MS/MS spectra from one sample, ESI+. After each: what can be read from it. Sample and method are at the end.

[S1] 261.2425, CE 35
59.049 100 C3H7O+
112.896 63
57.070 40 C4H9+
103.076 39 C5H11O2+
71.086 29 C5H11+
85.101 20 C6H13+
100.954 5
60.022 5
129.890 5
151.885 5
What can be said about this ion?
C15H33O3+; most likely C15H32O3 as [M+H]+. No structure assigned. Class: Organooxygen compounds. (p = 0.96). It comes off at 2.9 min.
Candidates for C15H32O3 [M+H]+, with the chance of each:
  1-[2-(2-methoxyethoxy)ethoxy]decane, CCCCCCCCCCOCCOCCOC (0.45)
  other (0.55)

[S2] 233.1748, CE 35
57.034 100 C3H5O+
59.049 34 C3H7O+
72.921 6
212.887 5
67.921 5
86.021 5
64.992 5
70.010 5
116.017 5
Annotation?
Composition C12H25O4+; not identified further. (p = 0.98). It comes off at 2.9 min.

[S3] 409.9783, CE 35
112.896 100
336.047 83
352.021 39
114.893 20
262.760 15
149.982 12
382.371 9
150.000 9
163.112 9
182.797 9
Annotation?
No confident match or formula. It comes off at 2.9 min.

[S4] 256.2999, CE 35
256.301 100 C17H38N+ precursor
60.081 17 C3H10N+
57.070 6 C4H9+
73.976 2
183.182 2
192.845 2
87.940 2
Identity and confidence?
Composition C17H38N+; not identified further. Class: Organonitrogen compounds. (p = 1.00). It comes off at 2.9 min.

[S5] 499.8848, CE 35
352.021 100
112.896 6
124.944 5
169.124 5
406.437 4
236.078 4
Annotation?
Unknown. It comes off at 2.9 min.

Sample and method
Organism or sample type: Vibrio cholerae
Instrument: Thermo Fusion Orbitrap
This injection: strain: N16961 background; material: bacterial cells; method: hilic pos
Study: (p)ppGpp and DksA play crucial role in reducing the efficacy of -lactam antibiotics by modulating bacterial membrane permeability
